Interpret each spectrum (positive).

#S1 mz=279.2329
{"mzs": [224.130, 173.136, 159.117, 151.149, 149.134, 137.134, 135.117, 133.102, 131.085, 123.119, 121.101, 119.086, 109.102, 107.087, 105.070, 96.090, 95.086, 93.071, 91.055, 81.071, 79.055, 67.056], "intensities": [17, 12, 11, 8, 13, 8, 15, 10, 12, 10, 14, 9, 28, 14, 9, 10, 96, 21, 9, 100, 13, 35], "ion": ["", "", "", "C11H19+ (C7H12O2 lost)", "C11H17+ (C7H14O2 lost)", "C10H17+ (C8H14O2 lost)", "C10H15+ (C8H16O2 lost)", "C10H13+ (C8H18O2 lost)", "", "", "C9H13+ (C9H18O2 lost)", "C9H11+ (C9H20O2 lost)", "C8H13+ (C10H18O2 lost)", "C8H11+ (C10H20O2 lost)", "C8H9+ (C10H22O2 lost)", "", "C7H11+ (C11H20O2 lost)", "C7H9+ (C11H22O2 lost)", "C7H7+ (C11H24O2 lost)", "C6H9+ (C12H22O2 lost)", "C6H7+", "C5H7+"]}
Interpretation: The ion is C18H31O2+. Likely class: Fatty Acyls. tR 303 s.

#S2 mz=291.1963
{"mzs": [273.185, 213.164, 190.168, 189.165, 188.153, 187.149, 171.118, 161.133, 159.118, 147.118, 145.103, 143.088, 135.116, 133.101, 131.086, 121.103, 119.087, 107.086, 105.070, 95.086, 93.071, 91.056], "intensities": [32, 56, 18, 94, 20, 100, 32, 43, 38, 52, 64, 20, 24, 36, 54, 21, 38, 31, 41, 21, 23, 18], "ion": ["C18H25O2+ (H2O lost)", "C16H21+ (C2H6O3 lost)", "", "C14H21+ (C4H6O3 lost)", "", "C14H19+ (C4H8O3 lost)", "C13H15+ (C5H12O3 lost)", "C12H17+ (C6H10O3 lost)", "C12H15+ (C6H12O3 lost)", "C11H15+ (C7H12O3 lost)", "C11H13+ (C7H14O3 lost)", "", "", "C10H13+ (C8H14O3 lost)", "C10H11+ (C8H16O3 lost)", "C9H13+ (C9H14O3 lost)", "C9H11+ (C9H16O3 lost)", "C8H11+ (C10H16O3 lost)", "C8H9+ (C10H18O3 lost)", "C7H11+ (C11H16O3 lost)", "C7H9+ (C11H18O3 lost)", "C7H7+"]}
Interpretation: The ion is C18H27O3+. tR 234 s.
Ranked candidates for C18H26O3 [M+H]+: 0.13 CC1C=CC2CCCCC2C1C=CC1CC(O)CC(=O)O1 (in silico) | 0.87 something else

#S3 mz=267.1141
{"mzs": [250.106, 249.103, 248.095, 234.079, 209.080, 208.077, 181.085, 180.081, 161.072], "intensities": [16, 100, 3, 7, 3, 22, 3, 24, 3], "ion": ["", "C16H13N2O+ (H2O lost)", "", "", "", "C14H10NO+ (C2H5NO lost)", "", "C13H10N+ (C3H5NO2 lost)", ""]}
Interpretation: Likely formula C16H14N2O2 ([M+H]+, ion C16H15N2O2+). tR 230 s.

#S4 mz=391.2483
{"mzs": [271.171, 253.159, 235.148, 229.160, 225.165, 212.153, 211.149, 209.133, 197.133, 187.148, 186.136, 185.133, 183.118, 169.102, 160.122, 159.117, 157.102, 155.086, 145.101, 144.093, 143.086, 131.086], "intensities": [7, 7, 11, 20, 12, 9, 53, 13, 7, 8, 19, 99, 15, 11, 14, 100, 24, 9, 17, 11, 24, 11], "ion": ["C18H23O2+ (C5H12O3 lost)", "", "", "C16H21O+ (C7H14O4 lost)", "C17H21+ (C6H14O5 lost)", "", "C16H19+ (C7H16O5 lost)", "C16H17+ (C7H18O5 lost)", "C15H17+ (C8H18O5 lost)", "C14H19+", "", "C14H17+", "C14H15+", "C13H13+", "", "C12H15+", "C12H13+", "C12H11+", "C11H13+", "C11H12+•", "C11H11+", "C10H11+"]}
Interpretation: C23H34O5, seen as [M+H]+. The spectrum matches Mevastatin, C(CC1CC(O)CC(=O)O1)C1C(C)C=CC2=CCCC(OC(=O)C(C)CC)C21 (MSI level 2). tR 295 s.

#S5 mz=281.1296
{"mzs": [281.130, 264.121, 263.119, 248.094, 247.088, 238.087, 232.077, 208.078, 190.074, 189.065, 162.075, 161.072, 159.057, 145.085, 144.082, 91.055], "intensities": [14, 19, 100, 3, 3, 2, 4, 4, 14, 2, 4, 25, 3, 3, 34, 8], "ion": ["", "", "C17H15N2O+ (H2O lost)", "", "", "", "C16H10NO+ (CH7NO lost)", "C14H10NO+ (C3H7NO lost)", "C10H10N2O2+•", "", "", "C9H9N2O+ (C8H8O lost)", "", "", "C10H10N+ (C7H7NO2 lost)", "C7H7+ (C10H10N2O2 lost)"]}
Interpretation: Likely formula C17H16N2O2 ([M+H]+, ion C17H17N2O2+). tR 240 s.
Ranked candidates for C17H16N2O2 [M+H]+: 0.14 Cn1c(C(O)Cc2ccccc2)nc2ccccc2c1=O (in silico) | 0.05 cyclopeptine, CN1C(=O)c2ccccc2NC(=O)C1Cc1ccccc1 | 0.81 something else

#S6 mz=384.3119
{"mzs": [384.310, 325.295, 324.291, 309.291, 307.279, 306.280, 289.254, 265.278, 264.269, 255.124, 209.083, 183.062, 177.089, 161.135, 159.119, 123.079, 123.043, 109.101, 107.087, 97.065, 95.088, 91.056], "intensities": [6, 27, 100, 5, 18, 95, 5, 11, 34, 6, 5, 5, 7, 5, 5, 10, 8, 11, 7, 7, 10, 5], "ion": ["C22H42NO4+ (precursor)", "", "C20H38NO2+ (C2H4O2 lost)", "", "", "C20H36NO+ (C2H6O3 lost)", "C20H33O+ (C2H9NO3 lost)", "", "C18H34N+ (C4H8O4 lost)", "", "", "", "", "", "", "", "", "C8H13+", "C8H11+", "C6H9O+", "", "C7H7+"]}
Interpretation: The ion is C22H42NO4+. tR 243 s.

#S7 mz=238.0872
{"mzs": [238.087, 221.080, 220.076, 209.084, 193.085, 192.082, 191.074, 190.066, 182.097, 180.082, 166.074, 165.071, 152.063, 146.024, 133.048, 132.045, 105.034], "intensities": [100, 2, 17, 2, 11, 82, 8, 6, 4, 2, 8, 58, 2, 2, 2, 25, 4], "ion": ["C15H12NO2+ (precursor)", "", "C15H10NO+ (H2O lost)", "", "", "C14H10N+ (CH2O2 lost)", "", "", "C13H12N+ (C2O2 lost)", "", "", "C13H9+ (C2H3NO2 lost)", "", "", "", "C8H6NO+ (C7H6O lost)", "C7H5O+ (C8H7NO lost)"]}
Interpretation: C15H11NO2, seen as [M+H]+. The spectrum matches Viridicatin, O=c1[nH]c2ccccc2c(-c2ccccc2)c1O (MSI level 2). The isomer O=c1[nH]c2ccccc2c(O)c1-c1ccccc1 fits about as well. tR 241 s.

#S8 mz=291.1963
{"mzs": [273.186, 255.177, 237.165, 213.165, 199.113, 189.163, 187.149, 185.132, 171.118, 161.134, 159.118, 157.101, 147.118, 145.102, 143.087, 133.102, 131.086, 119.086, 117.070, 105.070, 93.070, 91.055], "intensities": [50, 29, 30, 84, 30, 74, 93, 40, 49, 67, 62, 49, 53, 100, 25, 50, 82, 63, 28, 45, 35, 34], "ion": ["C18H25O2+ (H2O lost)", "C18H23O+ (2 H2O lost)", "C18H21+ (3 H2O lost)", "C16H21+ (C2H6O3 lost)", "", "", "C14H19+ (C4H8O3 lost)", "", "C13H15+ (C5H12O3 lost)", "C12H17+ (C6H10O3 lost)", "C12H15+ (C6H12O3 lost)", "C12H13+ (C6H14O3 lost)", "C11H15+ (C7H12O3 lost)", "C11H13+ (C7H14O3 lost)", "C11H11+ (C7H16O3 lost)", "C10H13+ (C8H14O3 lost)", "C10H11+ (C8H16O3 lost)", "C9H11+ (C9H16O3 lost)", "C9H9+ (C9H18O3 lost)", "C8H9+ (C10H18O3 lost)", "C7H9+ (C11H18O3 lost)", "C7H7+"]}
Interpretation: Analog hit: 4-hydroxy-6-[2-(2-methyl-1,2,4a,5,6,7,8,8a-octahydronaphthalen-1-yl)ethyl]oxan-2-one | CC1C=CC2CCCCC2C1CCC1CC(O)CC(=O)O1 | [M+H]+ | delta -2.0157 | -H2. Formula C18H26O3, [M+H]+. Likely change: two fewer hydrogens (one more ring or double bond). Treat the relationship as a lead only. tR 279 s.

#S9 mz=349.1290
{"mzs": [300.056, 299.058, 288.097, 287.093, 273.072, 272.069, 271.062, 257.121, 257.047, 256.076, 243.066, 229.122, 213.130, 195.118, 174.100, 171.080, 161.135, 159.118, 157.100, 145.100, 121.100, 99.045], "intensities": [10, 73, 11, 44, 35, 100, 12, 21, 19, 10, 16, 11, 12, 12, 10, 10, 13, 19, 20, 15, 10, 9], "ion": ["", "", "", "C16H15O5+ (C2H6O2 lost)", "", "C15H12O5+•", "C15H11O5+ (C3H10O2 lost)", "", "", "", "C14H11O4+ (C4H10O3 lost)", "C15H17O2+ (C3H4O5 lost)", "C15H17O+ (C3H4O6 lost)", "C15H15+ (C3H6O7 lost)", "", "C12H11O+ (C6H10O6 lost)", "", "C12H15+ (C6H6O7 lost)", "", "", "", "C5H7O2+"]}
Interpretation: The ion is C18H21O7+. tR 238 s.

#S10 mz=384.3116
{"mzs": [367.307, 366.300, 349.291, 348.292, 325.294, 324.291, 307.284, 306.280, 289.253, 288.269, 265.271, 264.270, 161.134, 149.134, 137.096, 135.118, 132.045, 123.117, 121.102, 109.102, 95.086, 81.071], "intensities": [7, 24, 4, 17, 7, 39, 20, 100, 10, 4, 4, 15, 4, 6, 4, 4, 9, 4, 5, 9, 7, 4], "ion": ["", "C22H40NO3+ (H2O lost)", "", "C22H38NO2+ (2 H2O lost)", "", "C20H38NO2+ (C2H4O2 lost)", "", "C20H36NO+ (C2H6O3 lost)", "C20H33O+ (C2H9NO3 lost)", "", "", "C18H34N+ (C4H8O4 lost)", "C12H17+", "C11H17+", "C9H13O+", "C10H15+", "C8H6NO+", "", "C9H13+", "C8H13+", "C7H11+", ""]}
Interpretation: The ion is C22H42NO4+. tR 271 s.

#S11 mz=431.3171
{"mzs": [431.311, 413.306, 272.210, 271.206, 254.198, 253.196, 211.154, 197.135, 175.114, 173.130, 171.115, 159.118, 157.101, 147.120, 145.101, 133.101, 123.082, 121.101, 119.086, 113.061, 97.066, 85.068], "intensities": [7, 11, 13, 100, 17, 99, 7, 14, 14, 7, 8, 17, 24, 17, 8, 12, 13, 13, 7, 7, 7, 6], "ion": ["", "C27H41O3+ (H2O lost)", "", "C19H27O+ (C8H16O3 lost)", "", "C19H25+ (C8H18O4 lost)", "", "", "", "", "", "C12H15+", "C12H13+", "", "C11H13+", "C10H13+", "", "C9H13+", "C9H11+", "", "C6H9O+", ""]}
Interpretation: Likely formula C27H42O4 ([M+H]+, ion C27H43O4+). Likely class: Steroids and steroid derivatives. tR 228 s.

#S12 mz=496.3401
{"mzs": [496.342, 313.274, 295.148, 185.076, 184.075, 181.085, 125.001, 123.041, 104.108, 86.097], "intensities": [12, 5, 2, 6, 100, 3, 5, 2, 24, 6], "ion": ["C24H51NO7P+ (precursor)", "C19H37O3+ (C5H14NO4P lost)", "", "", "C5H15NO4P+", "", "C2H6O4P+", "", "C5H14NO+", "C5H12N+"]}
Interpretation: Fragments are those of a lysophosphatidylcholine. Mass fits LPC 16:0, C24H50NO7P, as [M+H]+. Branching and the place of the chain on the backbone are not determined. tR 300 s.

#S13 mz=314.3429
{"mzs": [314.341, 297.333, 296.332, 225.087, 205.125, 183.066, 181.085, 163.110, 149.059, 138.062, 135.114, 127.074, 124.084, 123.078, 121.102, 111.046, 107.087, 106.077, 99.045, 97.101, 97.064, 67.056], "intensities": [7, 9, 100, 4, 4, 11, 8, 5, 10, 5, 5, 7, 7, 12, 11, 5, 7, 5, 5, 4, 5, 5], "ion": ["C20H44NO+ (precursor)", "", "C20H42N+ (H2O lost)", "", "", "", "", "", "", "", "", "", "", "", "", "", "", "", "", "C7H13+", "", "C5H7+"]}
Interpretation: Likely formula C20H43NO ([M+H]+, ion C20H44NO+). tR 309 s.
Ranked candidates for C20H43NO [M+H]+: 0.39 Paecilaminol, CCC(C)CC(C)CCCCCCCCCCC(O)C(C)N | 0.11 3-amino-2-methylnonadecan-4-ol, CCCCCCCCCCCCCCCC(O)C(N)C(C)C | 0.50 something else

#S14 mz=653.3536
{"mzs": [327.182, 309.172, 291.159, 281.176, 273.151, 264.167, 263.164, 255.196, 253.180, 246.156, 245.156, 237.186, 236.175, 235.170, 219.175, 217.159, 209.193, 209.077, 199.149, 175.149, 153.091, 111.044], "intensities": [36, 22, 52, 14, 37, 21, 100, 19, 21, 16, 70, 19, 14, 91, 15, 34, 15, 13, 15, 17, 13, 14], "ion": ["C17H27O6+", "C17H25O5+", "C17H23O4+", "C16H25O4+", "C17H21O3+", "", "C16H23O3+", "C15H27O3+", "C15H25O3+", "", "C16H21O2+", "C15H25O2+", "", "C15H23O2+", "C15H23O+", "C15H21O+", "", "", "C15H19+", "C13H19+", "C9H13O2+", "C6H7O2+"]}
Interpretation: The ion is C34H53O12+. tR 262 s.
Ranked candidates for C17H26O6 [2M+H]+: 0.30 2-(1-carboxyundec-10-enyl)-5-oxooxolane-2-carboxylic acid, C=CCCCCCCCCC(C(=O)O)C1(C(=O)O)CCC(=O)O1 | 0.07 CCCCCCC1C=CC(C(C)C(=O)O)C(C(=O)O)C1C(=O)O | 0.03 CC1=C(C(=O)O)C(CCCCCCCCCCC(=O)O)OC1=O (in silico) | 0.60 something else

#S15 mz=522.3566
{"mzs": [522.357, 504.344, 339.293, 258.111, 185.078, 184.074, 125.001, 105.112, 104.108, 86.097], "intensities": [16, 5, 3, 3, 6, 100, 5, 2, 25, 7], "ion": ["C26H53NO7P+ (precursor)", "C26H51NO6P+ (H2O lost)", "", "", "", "C5H15NO4P+", "C2H6O4P+", "", "C5H14NO+", "C5H12N+"]}
Interpretation: Level 3: LPC 18:1 | C26H52NO7P | [M+H]+. Double-bond position and branching are not determined. tR 307 s.

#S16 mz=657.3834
{"mzs": [328.185, 327.183, 309.171, 292.164, 291.162, 281.176, 274.153, 273.150, 265.176, 264.169, 263.165, 255.196, 253.182, 247.168, 246.157, 245.155, 237.184, 236.174, 235.170, 218.163, 217.159, 209.191], "intensities": [24, 28, 18, 36, 59, 25, 23, 31, 21, 60, 86, 65, 20, 19, 49, 70, 35, 60, 100, 20, 29, 32], "ion": ["C24H24O+•", "C17H27O6+", "C17H25O5+", "", "C17H23O4+", "C16H25O4+", "", "C17H21O3+", "", "", "C16H23O3+", "C15H27O3+", "C15H25O3+", "", "", "C16H21O2+", "", "", "C15H23O2+", "", "C15H21O+", "C14H25O+"]}
Interpretation: The ion is C34H57O12+. tR 261 s.
Ranked candidates for C17H28O6 [2M+H]+: 0.30 CCCCCCCCCCC(C(=O)O)C1(C(=O)O)CCC(=O)O1 | 0.05 2,16-dioxoheptadecanedioic acid, O=C(O)C(=O)CCCCCCCCCCCCCC(=O)C(=O)O | 0.65 something else

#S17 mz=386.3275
{"mzs": [369.321, 368.317, 350.307, 332.293, 327.310, 326.306, 309.299, 308.296, 291.270, 290.285, 281.301, 280.300, 273.260, 266.285, 264.269, 149.133, 123.118, 109.102, 97.101, 95.087, 83.087, 81.070], "intensities": [5, 27, 4, 3, 13, 57, 23, 100, 8, 12, 3, 11, 4, 3, 8, 3, 5, 5, 3, 6, 3, 4], "ion": ["", "C22H42NO3+ (H2O lost)", "C22H40NO2+ (2 H2O lost)", "", "", "C20H40NO2+ (C2H4O2 lost)", "", "C20H38NO+ (C2H6O3 lost)", "C20H35O+ (C2H9NO3 lost)", "C20H36N+ (C2H8O4 lost)", "", "C19H38N+ (C3H6O4 lost)", "C20H33+ (C2H11NO4 lost)", "", "C18H34N+ (C4H10O4 lost)", "", "C9H15+", "C8H13+", "", "C7H11+", "", ""]}
Interpretation: The ion is C22H44NO4+. tR 292 s.

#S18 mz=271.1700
{"mzs": [271.171, 253.160, 235.150, 225.165, 212.153, 211.149, 209.133, 197.133, 196.126, 185.132, 184.125, 183.117, 171.118, 170.107, 169.102, 159.118, 157.101, 155.086, 145.102, 143.086, 142.077, 129.070], "intensities": [9, 10, 13, 17, 13, 100, 21, 19, 13, 18, 10, 36, 13, 11, 38, 20, 31, 21, 9, 23, 16, 12], "ion": ["C18H23O2+ (precursor)", "C18H21O+ (H2O lost)", "C18H19+ (2 H2O lost)", "C17H21+ (CH2O2 lost)", "", "C16H19+ (C2H4O2 lost)", "C16H17+ (C2H6O2 lost)", "C15H17+ (C3H6O2 lost)", "C15H16+•", "C14H17+ (C4H6O2 lost)", "C14H16+•", "C14H15+ (C4H8O2 lost)", "C13H15+ (C5H8O2 lost)", "", "C13H13+ (C5H10O2 lost)", "C12H15+ (C6H8O2 lost)", "C12H13+ (C6H10O2 lost)", "C12H11+ (C6H12O2 lost)", "C11H13+ (C7H10O2 lost)", "C11H11+ (C7H12O2 lost)", "C11H10+•", "C10H9+ (C8H14O2 lost)"]}
Interpretation: The ion is C18H23O2+. tR 294 s.

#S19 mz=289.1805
{"mzs": [229.161, 211.149, 209.134, 201.165, 197.132, 196.125, 187.148, 186.137, 185.133, 183.116, 182.111, 169.100, 160.121, 159.118, 157.102, 155.086, 145.102, 144.092, 143.086, 131.086, 129.069, 105.071], "intensities": [12, 32, 11, 12, 9, 6, 18, 12, 100, 14, 9, 27, 10, 62, 44, 7, 21, 14, 34, 16, 14, 10], "ion": ["C16H21O+ (C2H4O2 lost)", "C16H19+ (C2H6O3 lost)", "C16H17+ (C2H8O3 lost)", "C15H21+ (C3H4O3 lost)", "C15H17+ (C3H8O3 lost)", "", "C14H19+ (C4H6O3 lost)", "", "C14H17+ (C4H8O3 lost)", "", "", "", "", "C12H15+ (C6H10O3 lost)", "C12H13+ (C6H12O3 lost)", "C12H11+ (C6H14O3 lost)", "C11H13+ (C7H12O3 lost)", "", "C11H11+ (C7H14O3 lost)", "C10H11+ (C8H14O3 lost)", "", "C8H9+ (C10H16O3 lost)"]}
Interpretation: The ion is C18H25O3+. tR 295 s.
Ranked candidates for C18H26O4 [M+H-H2O]+: 0.10 Compactin diol lactone, CC1C=CC2=CCCC(O)C2C1CCC1CC(O)CC(=O)O1 | 0.07 CC1C=C2C=CCC(CCC3CC(O)CC(=O)O3)C2C(O)C1 | 0.83 something else

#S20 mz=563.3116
{"mzs": [545.303, 485.280, 299.201, 241.159, 200.090, 199.088, 187.087, 172.095, 171.092, 161.133, 159.117, 159.092, 133.102], "intensities": [5, 3, 7, 3, 13, 100, 8, 6, 52, 7, 2, 3, 3], "ion": ["C33H41N2O5+ (H2O lost)", "", "C20H27O2+", "C17H21O+", "", "C12H11N2O+", "C11H11N2O+", "", "C11H11N2+", "C12H17+", "C12H15+", "C10H11N2+", "C10H13+"]}
Interpretation: Neutral formula C33H42N2O6 ([M+H]+); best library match Teraspiridole A, SMILES CC(=O)OC1CC2C(C)(C)OC(=O)C=CC2(C)C2CCC3(C)OC4(CC3C12C)c1ccccc1N1C(=O)C(C)NC14. Belongs to Organoheterocyclic compounds / Naphthofurans. tR 269 s.

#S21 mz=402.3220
{"mzs": [367.309, 366.300, 348.284, 325.293, 324.290, 307.283, 306.280, 289.258, 280.302, 247.242, 181.096, 163.149, 161.131, 147.114, 137.131, 135.119, 123.117, 123.080, 119.085, 111.081, 109.102, 95.086], "intensities": [13, 84, 12, 26, 100, 30, 82, 11, 8, 10, 10, 12, 8, 10, 10, 9, 12, 13, 10, 8, 22, 11], "ion": ["", "C22H40NO3+ (2 H2O lost)", "", "", "C20H38NO2+ (C2H6O3 lost)", "", "C20H36NO+ (C2H8O4 lost)", "", "C19H38N+ (C3H6O5 lost)", "", "", "C12H19+", "", "", "", "", "C9H15+", "C8H11O+", "C9H11+", "C7H11O+", "C8H13+", "C7H11+"]}
Interpretation: Likely formula C22H43NO5 ([M+H]+, ion C22H44NO5+). tR 242 s.

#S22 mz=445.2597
{"mzs": [395.229, 367.227, 308.297, 283.134, 261.189, 244.178, 243.176, 240.199, 226.170, 225.164, 215.179, 203.145, 185.132, 183.116, 183.066, 177.093, 175.148, 173.134, 159.116, 151.040, 145.103, 119.088], "intensities": [26, 26, 22, 25, 27, 23, 100, 39, 24, 45, 59, 22, 39, 29, 22, 23, 25, 23, 25, 40, 24, 24], "ion": ["", "C24H31O3+ (C2H6O3 lost)", "", "C18H19O3+ (C8H18O3 lost)", "", "", "C17H23O+", "", "", "C17H21+", "C16H23+", "C14H19O+", "C14H17+", "C14H15+", "C9H11O4+", "C11H13O2+", "C13H19+", "C13H17+", "", "C8H7O3+", "C11H13+", ""]}
Interpretation: The ion is C26H37O6+. tR 244 s.

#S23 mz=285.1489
{"mzs": [249.129, 231.117, 221.134, 216.095, 208.121, 207.118, 207.082, 206.108, 205.102, 197.133, 193.101, 192.095, 182.105, 181.102, 180.092, 179.086, 167.085, 166.078, 165.070, 156.088, 155.086, 153.070], "intensities": [7, 8, 9, 7, 10, 57, 5, 10, 14, 7, 13, 21, 11, 69, 5, 17, 18, 29, 17, 13, 100, 7], "ion": ["C18H17O+ (2 H2O lost)", "C18H15+ (3 H2O lost)", "C17H17+ (CH2O2 + H2O lost)", "", "", "C16H15+ (C2H6O3 lost)", "C15H11O+ (C3H10O2 lost)", "", "C16H13+ (C2H8O3 lost)", "C15H17+ (C3H4O3 lost)", "C15H13+ (C3H8O3 lost)", "C15H12+•", "", "C14H13+ (C4H8O3 lost)", "", "C14H11+ (C4H10O3 lost)", "", "C13H10+•", "C13H9+ (C5H12O3 lost)", "", "C12H11+ (C6H10O3 lost)", "C12H9+ (C6H12O3 lost)"]}
Interpretation: Likely formula C18H20O3 ([M+H]+, ion C18H21O3+). tR 252 s.
Ranked candidates for C18H20O3 [M+H]+: 0.47 Solistatin, Cc1ccc2ccccc2c1CCC1CC(O)CC(=O)O1 | 0.53 something else

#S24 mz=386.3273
{"mzs": [366.167, 327.309, 326.307, 309.299, 308.295, 290.290, 280.302, 266.283, 265.273, 264.270, 238.256, 172.036, 149.133, 146.062, 123.116, 123.081, 123.041, 121.101, 109.102, 107.087, 95.086, 83.087], "intensities": [5, 13, 60, 23, 100, 9, 16, 5, 4, 13, 4, 3, 4, 4, 4, 7, 3, 5, 5, 4, 12, 6], "ion": ["", "", "C20H40NO2+ (C2H4O2 lost)", "", "C20H38NO+ (C2H6O3 lost)", "", "C19H38N+ (C3H6O4 lost)", "", "", "C18H34N+ (C4H10O4 lost)", "", "", "", "", "", "C8H11O+", "", "C9H13+", "C8H13+", "", "C7H11+", ""]}
Interpretation: The ion is C22H44NO4+. tR 259 s.

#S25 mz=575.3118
{"mzs": [558.309, 557.302, 498.283, 497.280, 300.205, 299.201, 281.191, 257.154, 241.160, 239.144, 213.163, 213.128, 212.091, 211.149, 211.087, 199.088, 183.092, 161.134, 159.119, 137.059, 133.102], "intensities": [2, 4, 3, 9, 3, 13, 4, 2, 5, 3, 2, 2, 14, 3, 100, 12, 11, 8, 3, 2, 4], "ion": ["", "C34H41N2O5+ (H2O lost)", "", "C32H37N2O3+ (C2H6O3 lost)", "", "C20H27O2+", "", "", "C17H21O+", "", "", "", "", "", "C13H11N2O+", "C12H11N2O+", "C12H11N2+", "C12H17+", "", "", ""]}
Interpretation: Likely formula C34H42N2O6 ([M+H]+, ion C34H43N2O6+). Likely class: Naphthofurans. tR 279 s.
Ranked candidates for C34H42N2O6 [M+H]+: 0.30 Teraspiridole B, CC(=O)OC1CC2C(C)(C)OC(=O)C=CC2(C)C2CCC3(C)OC4(CC3C12C)c1ccccc1N1C(=O)C2(CC2)NC14 | 0.70 something else

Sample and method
Species: PlenodomusMeliloti
Mass spectrometer: impact HD
Preparation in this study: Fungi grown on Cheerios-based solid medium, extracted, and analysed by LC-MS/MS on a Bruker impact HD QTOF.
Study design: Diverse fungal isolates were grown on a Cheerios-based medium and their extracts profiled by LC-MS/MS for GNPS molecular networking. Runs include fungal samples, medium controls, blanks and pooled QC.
Run details: material: fungal culture extract; medium: Cheerios-based medium
Data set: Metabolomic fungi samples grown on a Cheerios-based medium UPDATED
